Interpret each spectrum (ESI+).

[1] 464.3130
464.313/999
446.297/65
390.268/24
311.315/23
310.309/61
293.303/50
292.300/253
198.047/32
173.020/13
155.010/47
Ion C23H47NO6P+, likely [M+H]+ of C23H46NO6P; structure open. Class: Glycerophospholipids. (p = 0.95). Retention time: 7.7 min.
Chance of each structure for C23H46NO6P [M+H]+: CCCCCC=CCC=CCCCCCCCCNCCOP(=O)(O)OCC(O)CO (in silico) (0.14); other (0.86)
Fragment ions: m/z 464.313 precursor; m/z 310.309 C20H40NO+ loss of C3H7O5P; m/z 292.300 C20H38N+ loss of C3H9O6P; m/z 173.020 C3H10O6P+; m/z 155.010 C3H8O5P+

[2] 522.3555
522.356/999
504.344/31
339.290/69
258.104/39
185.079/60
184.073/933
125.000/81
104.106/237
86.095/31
Level 3: LPC 18:1 | C26H52NO7P | [M+H]+. Retention time: 7.4 min.
Fragment ions: m/z 522.356 precursor; m/z 185.079 C9H13O4+; m/z 184.073 C5H15NO4P+; m/z 125.000 C2H6O4P+; m/z 104.106 C5H14NO+

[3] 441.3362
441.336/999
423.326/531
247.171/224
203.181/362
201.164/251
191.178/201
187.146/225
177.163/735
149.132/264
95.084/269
Composition C29H45O3+; not identified further. (p = 1.00). Retention time: 7.6 min.
Fragment ions: m/z 441.336 precursor; m/z 423.326 C29H43O2+ loss of H2O; m/z 201.164 C15H21+; m/z 191.178 C14H23+; m/z 187.146 C14H19+; m/z 177.163 C13H21+; m/z 149.132 C11H17+

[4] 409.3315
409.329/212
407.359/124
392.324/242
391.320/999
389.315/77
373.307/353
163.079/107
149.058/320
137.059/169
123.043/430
Composition C25H45O4+; not identified further. (p = 0.96). Retention time: 7.7 min.
Fragment ions: m/z 409.329 precursor; m/z 391.320 C25H43O3+ loss of H2O; m/z 373.307 C25H41O2+ loss of 2 H2O; m/z 149.058 C9H9O2+; m/z 137.059 C8H9O2+; m/z 123.043 C7H7O2+

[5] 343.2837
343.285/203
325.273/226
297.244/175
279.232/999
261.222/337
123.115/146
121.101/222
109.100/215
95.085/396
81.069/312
Composition C20H39O4+; not identified further. Class: Fatty Acyls. (p = 1.00). Retention time: 7.6 min.
Fragment ions: m/z 325.273 C20H37O3+ loss of H2O; m/z 279.232 C18H31O2+ loss of C2H8O2; m/z 261.222 C18H29O+ loss of C2H10O3; m/z 123.115 C9H15+; m/z 121.101 C9H13+; m/z 109.100 C8H13+; m/z 95.085 C7H11+; m/z 81.069 C6H9+

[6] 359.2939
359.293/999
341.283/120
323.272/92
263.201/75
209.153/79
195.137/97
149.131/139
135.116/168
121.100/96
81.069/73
Composition C24H39O2+; not identified further. Class: Steroids and steroid derivatives. (p = 1.00). Retention time: 7.8 min.
Fragment ions: m/z 359.293 precursor; m/z 341.283 C24H37O+ loss of H2O; m/z 323.272 C24H35+ loss of 2 H2O; m/z 263.201 C17H27O2+ loss of C7H12; m/z 209.153 C13H21O2+ loss of C11H18; m/z 195.137 C12H19O2+ loss of C12H20; m/z 149.131 C11H17+; m/z 135.116 C10H15+; m/z 121.100 C9H13+; m/z 81.069 C6H9+

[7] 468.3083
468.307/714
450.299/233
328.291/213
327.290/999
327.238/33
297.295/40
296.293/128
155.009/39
lysophosphatidylethanolamine; LPE 17:0; C22H46NO7P; [M+H]+. Retention time: 7.5 min.
Fragment ions: m/z 468.307 precursor; m/z 327.290 C20H39O3+ loss of C2H8NO4P; m/z 296.293 C19H38NO+ loss of C3H9O6P

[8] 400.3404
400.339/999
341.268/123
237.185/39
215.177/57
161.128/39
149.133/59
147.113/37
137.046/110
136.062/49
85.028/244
acylcarnitine; CAR 16:0; C23H45NO4; [M+H]+. Retention time: 7.7 min.
Fragment ions: m/z 400.339 precursor; m/z 341.268 C20H37O4+ loss of C3H9N; m/z 85.028 C4H5O2+

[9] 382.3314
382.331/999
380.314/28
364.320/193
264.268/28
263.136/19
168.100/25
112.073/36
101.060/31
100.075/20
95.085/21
Composition C23H44NO3+; not identified further. (p = 0.96). Retention time: 7.3 min.
Fragment ions: m/z 382.331 precursor; m/z 364.320 C23H42NO2+ loss of H2O; m/z 264.268 C18H34N+ loss of C5H10O3; m/z 101.060 C5H9O2+; m/z 100.075 C5H10NO+; m/z 95.085 C7H11+

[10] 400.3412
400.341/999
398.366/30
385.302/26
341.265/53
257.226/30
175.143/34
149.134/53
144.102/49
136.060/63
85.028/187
Level 3: CAR 16:0 | C23H45NO4 | [M+H]+. Retention time: 7.7 min.
Fragment ions: m/z 400.341 precursor; m/z 144.102 C7H14NO2+; m/z 136.060 C4H10NO4+; m/z 85.028 C4H5O2+

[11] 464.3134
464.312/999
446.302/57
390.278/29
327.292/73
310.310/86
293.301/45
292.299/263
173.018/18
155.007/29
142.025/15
Tentative: LPE O-18:2 (C23H46NO6P, [M+H]+). Belongs to ether lysophosphatidylethanolamine. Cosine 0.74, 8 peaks. Retention time: 7.6 min.
Fragment ions: m/z 464.312 precursor; m/z 446.302 C23H45NO5P+ loss of H2O; m/z 390.278 C20H41NO4P+ loss of C3H6O2; m/z 310.310 C20H40NO+ loss of C3H7O5P; m/z 292.299 C20H38N+ loss of C3H9O6P

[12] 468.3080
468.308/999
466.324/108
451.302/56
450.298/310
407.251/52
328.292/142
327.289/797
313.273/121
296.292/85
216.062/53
Fragments are those of a lysophosphatidylethanolamine. Mass fits LPE 17:0, C22H46NO7P, as [M+H]+. Branching and the place of the chain on the backbone are not determined. Retention time: 7.6 min.
Fragment ions: m/z 468.308 precursor; m/z 450.298 C22H45NO6P+ loss of H2O; m/z 327.289 C20H39O3+ loss of C2H8NO4P; m/z 313.273 C19H37O3+ loss of C3H10NO4P; m/z 296.292 C19H38NO+ loss of C3H9O6P; m/z 216.062 C5H15NO6P+

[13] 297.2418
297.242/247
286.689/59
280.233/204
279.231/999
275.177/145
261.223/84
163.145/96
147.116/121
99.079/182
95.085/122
Ion C18H33O3+, likely [M+H]+ of C18H32O3; structure open. Class: Fatty Acyls. (p = 0.92). Retention time: 8.0 min.
Fragment ions: m/z 297.242 precursor; m/z 279.231 C18H31O2+ loss of H2O; m/z 147.116 C11H15+ loss of C7H18O3; m/z 99.079 C6H11O+ loss of C12H22O2; m/z 95.085 C7H11+

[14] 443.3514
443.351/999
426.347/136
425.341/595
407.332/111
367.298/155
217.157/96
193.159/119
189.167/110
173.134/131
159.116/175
Ion C29H47O3+, likely [M+H]+ of C29H46O3; structure open. (p = 0.72). Retention time: 7.3 min.
Fragment ions: m/z 443.351 precursor; m/z 425.341 C29H45O2+ loss of H2O; m/z 407.332 C29H43O+ loss of 2 H2O; m/z 367.298 C26H39O+ loss of C3H8O2; m/z 217.157 C15H21O+; m/z 159.116 C12H15+

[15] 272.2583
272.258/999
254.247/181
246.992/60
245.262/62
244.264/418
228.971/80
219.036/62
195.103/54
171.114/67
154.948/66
Composition C16H34NO2+; not identified further. (p = 0.95). Retention time: 7.8 min.
Fragment ions: m/z 272.258 precursor; m/z 254.247 C16H32NO+ loss of H2O; m/z 244.264 C15H34NO+ loss of CO

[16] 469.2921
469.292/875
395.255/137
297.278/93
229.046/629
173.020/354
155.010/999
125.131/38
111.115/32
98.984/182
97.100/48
Lipid LPG O-16:1 (C22H45O8P, [M+H]+); chains and positions are not fixed. (p = 0.94). Retention time: 7.9 min.
Fragment ions: m/z 469.292 precursor; m/z 395.255 C19H40O6P+ loss of C3H6O2; m/z 297.278 C19H37O2+ loss of C3H9O6P; m/z 229.046 C6H14O7P+; m/z 173.020 C3H10O6P+; m/z 155.010 C3H8O5P+; m/z 98.984 H4O4P+; m/z 97.100 C7H13+

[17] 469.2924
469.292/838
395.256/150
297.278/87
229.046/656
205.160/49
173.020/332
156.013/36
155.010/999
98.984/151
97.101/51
Lipid LPG O-16:1 (C22H45O8P, [M+H]+); chains and positions are not fixed. (p = 0.93). Retention time: 7.9 min.
Fragment ions: m/z 469.292 precursor; m/z 395.256 C19H40O6P+ loss of C3H6O2; m/z 297.278 C19H37O2+ loss of C3H9O6P; m/z 229.046 C6H14O7P+; m/z 173.020 C3H10O6P+; m/z 155.010 C3H8O5P+; m/z 98.984 H4O4P+; m/z 97.101 C7H13+

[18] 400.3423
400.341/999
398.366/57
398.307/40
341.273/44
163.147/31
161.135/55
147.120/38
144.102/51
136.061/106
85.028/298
Composition C23H46NO4+; not identified further. Class: Fatty Acyls. (p = 0.95). Retention time: 7.7 min.
Fragment ions: m/z 400.341 precursor; m/z 163.147 C12H19+; m/z 144.102 C7H14NO2+; m/z 85.028 C4H5O2+

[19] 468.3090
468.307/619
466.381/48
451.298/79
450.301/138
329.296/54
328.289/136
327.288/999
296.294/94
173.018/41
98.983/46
Level 3: LPE 17:0 | C22H46NO7P | [M+H]+. Branching and the place of the chain on the backbone are not determined. Retention time: 7.5 min.
Fragment ions: m/z 468.307 precursor; m/z 327.288 C20H39O3+ loss of C2H8NO4P; m/z 296.294 C19H38NO+ loss of C3H9O6P; m/z 98.983 H4O4P+

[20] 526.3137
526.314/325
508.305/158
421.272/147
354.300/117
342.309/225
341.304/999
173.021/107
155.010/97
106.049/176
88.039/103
[M+H]+ of C24H48NO9P. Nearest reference: LPS 18:0; the fit is partial. The spectrum gives chain length, not branching or attachment site. Compound class: lysophosphatidylserine. Retention time: 8.1 min.
Fragment ions: m/z 526.314 precursor; m/z 421.272 C21H42O6P+ loss of C3H7NO3; m/z 354.300 C21H40NO3+ loss of C3H9O6P; m/z 341.304 C21H41O3+ loss of C3H8NO6P; m/z 173.021 C3H10O6P+; m/z 155.010 C3H8O5P+; m/z 106.049 C3H8NO3+

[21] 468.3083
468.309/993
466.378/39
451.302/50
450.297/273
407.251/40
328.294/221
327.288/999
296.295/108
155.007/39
LPE 17:0, C22H46NO7P, [M+H]+; lysophosphatidylethanolamine by its class-specific fragments. Retention time: 7.5 min.
Fragment ions: m/z 468.309 precursor; m/z 450.297 C22H45NO6P+ loss of H2O; m/z 407.251 C20H40O6P+ loss of C2H7NO; m/z 327.288 C20H39O3+ loss of C2H8NO4P; m/z 296.295 C19H38NO+ loss of C3H9O6P

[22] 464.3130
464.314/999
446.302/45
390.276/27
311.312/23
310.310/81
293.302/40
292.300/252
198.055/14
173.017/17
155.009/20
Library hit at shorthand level: LPE O-18:2 | C23H46NO6P | [M+H]+. Class: ether lysophosphatidylethanolamine. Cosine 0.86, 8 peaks. Retention time: 7.7 min.
Fragment ions: m/z 464.314 precursor; m/z 446.302 C23H45NO5P+ loss of H2O; m/z 390.276 C20H41NO4P+ loss of C3H6O2; m/z 310.310 C20H40NO+ loss of C3H7O5P; m/z 292.300 C20H38N+ loss of C3H9O6P; m/z 155.009 C3H8O5P+

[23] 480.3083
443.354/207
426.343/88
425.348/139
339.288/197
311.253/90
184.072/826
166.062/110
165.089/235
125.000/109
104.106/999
Composition C23H47NO7P+; not identified further. Class: Glycerophospholipids. (p = 1.00). Retention time: 7.5 min.
Fragment ions: m/z 339.288 C21H39O3+ loss of C2H8NO4P; m/z 184.072 C5H15NO4P+; m/z 166.062 C5H13NO3P+; m/z 165.089 C10H13O2+; m/z 125.000 C2H6O4P+; m/z 104.106 C5H14NO+

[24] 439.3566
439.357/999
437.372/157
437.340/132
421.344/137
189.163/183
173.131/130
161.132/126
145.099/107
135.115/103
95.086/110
Composition C30H47O2+; not identified further. (p = 0.99). Retention time: 7.7 min.
Fragment ions: m/z 439.357 precursor; m/z 421.344 C30H45O+ loss of H2O; m/z 189.163 C14H21+; m/z 173.131 C13H17+; m/z 161.132 C12H17+; m/z 95.086 C7H11+

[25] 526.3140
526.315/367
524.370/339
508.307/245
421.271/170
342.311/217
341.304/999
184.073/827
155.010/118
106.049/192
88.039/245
Lipid LPS 18:0 (C24H48NO9P, [M+H]+); chains and positions are not fixed. (p = 0.90). Retention time: 8.0 min.
Fragment ions: m/z 526.315 precursor; m/z 421.271 C21H42O6P+ loss of C3H7NO3; m/z 341.304 C21H41O3+ loss of C3H8NO6P; m/z 184.073 C5H15NO4P+; m/z 155.010 C3H8O5P+; m/z 106.049 C3H8NO3+; m/z 88.039 C3H6NO2+

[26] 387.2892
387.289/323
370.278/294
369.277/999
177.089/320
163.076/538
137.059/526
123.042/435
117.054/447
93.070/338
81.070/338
Composition C25H39O3+; not identified further. (p = 0.98). Retention time: 8.0 min.
Fragment ions: m/z 387.289 precursor; m/z 369.277 C25H37O2+ loss of H2O; m/z 177.089 C11H13O2+; m/z 163.076 C10H11O2+; m/z 137.059 C8H9O2+; m/z 117.054 C5H9O3+; m/z 93.070 C7H9+; m/z 81.070 C6H9+

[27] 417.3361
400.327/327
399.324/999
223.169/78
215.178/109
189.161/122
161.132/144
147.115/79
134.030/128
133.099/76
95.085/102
Composition C27H45O3+; not identified further. Class: Steroids and steroid derivatives. (p = 1.00). Retention time: 7.7 min.
Chance of each structure: 3beta,7beta-Dihydroxy-5beta-cholestan-26-oic acid, CC(CCCC(C)C1CCC2C3C(O)CC4CC(O)CCC4(C)C3CCC12C)C(=O)O as [M+H-H2O]+ (0.14); 3beta,12alpha-Dihydroxy-5beta-cholestan-26-oic acid, CC(CCCC(C)C1CCC2C3CCC4CC(O)CCC4(C)C3CC(O)C12C)C(=O)O as [M+H-H2O]+ (0.05); 3-hydroxy-5-cholestenoic acid, CC(CCCC(C)C1CCC2C3CC=C4CC(O)CCC4(C)C3CCC12C)C(=O)O as [M+H]+ (0.04); other (0.77)
Fragment ions: m/z 399.324 C27H43O2+ loss of H2O; m/z 223.169 C14H23O2+ loss of C13H22O; m/z 215.178 C16H23+; m/z 161.132 C12H17+; m/z 147.115 C11H15+; m/z 95.085 C7H11+

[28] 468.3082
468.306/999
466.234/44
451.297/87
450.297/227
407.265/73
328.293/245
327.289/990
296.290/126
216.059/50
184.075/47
Level 3: LPE 17:0 | C22H46NO7P | [M+H]+. Retention time: 7.5 min.
Fragment ions: m/z 468.306 precursor; m/z 450.297 C22H45NO6P+ loss of H2O; m/z 327.289 C20H39O3+ loss of C2H8NO4P

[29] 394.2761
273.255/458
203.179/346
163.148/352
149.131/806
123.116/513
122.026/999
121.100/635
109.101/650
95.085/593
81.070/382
Ion C23H40NO2S+, likely [M+H]+ of C23H39NO2S; structure open. Class: Prenol lipids. (p = 0.97). Retention time: 7.4 min.
Chance of each structure for C23H39NO2S [M+H]+: S-geranylgeranyl-cysteine, CC(C)=CCCC(C)=CCCC(C)=CCCC(C)=CCSCC(N)C(=O)O (0.45); CC(C)=CCCC(C)=CCC(C=C(C)CCC=C(C)C)SCC(N)C(=O)O (0.06); CC(C)=CCCC(C)=CCCC(C)=CCCC(C)=CCNC(CS)C(=O)O (0.06); other (0.43)
Fragment ions: m/z 273.255 C20H33+ loss of C3H7NO2S; m/z 203.179 C15H23+ loss of C8H17NO2S; m/z 163.148 C12H19+; m/z 149.131 C11H17+; m/z 123.116 C9H15+; m/z 122.026 C3H8NO2S+; m/z 121.100 C9H13+; m/z 109.101 C8H13+; m/z 95.085 C7H11+; m/z 81.070 C6H9+

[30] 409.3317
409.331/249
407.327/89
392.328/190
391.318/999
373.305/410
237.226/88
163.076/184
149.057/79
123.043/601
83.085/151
Composition C25H45O4+; not identified further. (p = 0.95). Retention time: 7.7 min.
Fragment ions: m/z 409.331 precursor; m/z 392.328 C25H44O3+•; m/z 391.318 C25H43O3+ loss of H2O; m/z 123.043 C7H7O2+; m/z 83.085 C6H11+

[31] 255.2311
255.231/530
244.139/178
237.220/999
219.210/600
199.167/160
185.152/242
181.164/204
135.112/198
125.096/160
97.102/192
Composition C16H31O2+; not identified further. (p = 1.00). Retention time: 7.3 min.
Fragment ions: m/z 255.231 precursor; m/z 237.220 C16H29O+ loss of H2O; m/z 219.210 C16H27+ loss of 2 H2O; m/z 185.152 C11H21O2+ loss of C5H10; m/z 125.096 C8H13O+ loss of C8H18O

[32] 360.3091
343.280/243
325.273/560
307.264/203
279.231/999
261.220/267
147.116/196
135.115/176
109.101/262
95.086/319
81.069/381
Ion C20H42NO4+, likely [M+NH4]+ of C20H38O4; structure open. Class: Fatty Acyls. (p = 0.90). Retention time: 7.6 min.
Fragment ions: m/z 343.280 C20H39O4+ loss of NH3; m/z 325.273 C20H37O3+ loss of H2O + NH3; m/z 279.231 C18H31O2+ loss of C2H11NO2; m/z 261.220 C18H29O+ loss of C2H13NO3; m/z 147.116 C11H15+; m/z 135.115 C10H15+; m/z 109.101 C8H13+; m/z 95.086 C7H11+; m/z 81.069 C6H9+

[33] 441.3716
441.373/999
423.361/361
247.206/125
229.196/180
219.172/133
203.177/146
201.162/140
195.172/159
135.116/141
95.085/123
Composition C30H49O2+; not identified further. Class: Prenol lipids. (p = 1.00). Retention time: 8.0 min.
Fragment ions: m/z 441.373 precursor; m/z 423.361 C30H47O+ loss of H2O; m/z 247.206 C17H27O+ loss of C13H22O; m/z 201.162 C15H21+; m/z 195.172 C13H23O+; m/z 135.116 C10H15+; m/z 95.085 C7H11+

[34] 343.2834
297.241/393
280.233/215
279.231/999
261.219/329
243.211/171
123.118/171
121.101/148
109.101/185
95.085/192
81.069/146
Composition C20H39O4+; not identified further. Class: Fatty Acyls. (p = 1.00). Retention time: 7.6 min.
Fragment ions: m/z 297.241 C18H33O3+ loss of C2H6O; m/z 279.231 C18H31O2+ loss of C2H8O2; m/z 261.219 C18H29O+ loss of C2H10O3; m/z 243.211 C18H27+ loss of C2H12O4; m/z 121.101 C9H13+; m/z 109.101 C8H13+; m/z 95.085 C7H11+; m/z 81.069 C6H9+

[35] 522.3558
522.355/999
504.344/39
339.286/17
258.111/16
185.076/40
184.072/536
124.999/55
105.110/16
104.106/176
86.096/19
[M+H]+ of LPC 18:1, C26H52NO7P (rule-based lipid annotation). The chain is known only by its carbons and double bonds. Retention time: 7.5 min.
Fragment ions: m/z 522.355 precursor; m/z 504.344 C26H51NO6P+ loss of H2O; m/z 184.072 C5H15NO4P+; m/z 124.999 C2H6O4P+; m/z 104.106 C5H14NO+

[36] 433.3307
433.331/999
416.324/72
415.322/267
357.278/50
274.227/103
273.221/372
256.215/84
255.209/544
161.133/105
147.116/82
Ion C27H45O4+, likely [M+H]+ of C27H44O4; structure open. (p = 0.95). Retention time: 7.9 min.
Fragment ions: m/z 433.331 precursor; m/z 357.278 C24H37O2+ loss of C3H8O2; m/z 273.221 C19H29O+ loss of C8H16O3; m/z 255.209 C19H27+ loss of C8H18O4; m/z 161.133 C12H17+; m/z 147.116 C11H15+

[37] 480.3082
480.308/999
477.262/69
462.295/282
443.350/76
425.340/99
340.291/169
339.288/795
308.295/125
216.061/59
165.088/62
Lipid: LPE 18:1 (C23H46NO7P, [M+H]+). Retention time: 7.4 min.
Fragment ions: m/z 480.308 precursor; m/z 462.295 C23H45NO6P+ loss of H2O; m/z 339.288 C21H39O3+ loss of C2H8NO4P; m/z 308.295 C20H38NO+ loss of C3H9O6P; m/z 216.061 C5H15NO6P+

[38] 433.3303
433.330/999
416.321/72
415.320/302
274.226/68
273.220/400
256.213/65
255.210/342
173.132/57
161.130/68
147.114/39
Composition C27H45O4+; not identified further. (p = 1.00). Retention time: 7.9 min.
Fragment ions: m/z 433.330 precursor; m/z 415.320 C27H43O3+ loss of H2O; m/z 273.220 C19H29O+ loss of C8H16O3; m/z 255.210 C19H27+ loss of C8H18O4; m/z 173.132 C13H17+

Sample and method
Species: Mus musculus
Instrument: Bruker impact HD (Q-TOF)
Preparation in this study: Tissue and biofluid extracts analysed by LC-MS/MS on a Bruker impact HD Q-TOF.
Time: embryonic day 17.5
Material: feces
Treatment: saline (vehicle control)
Title: Maternal and fetal metabolites during MIA (mouse) E17.5
Accession: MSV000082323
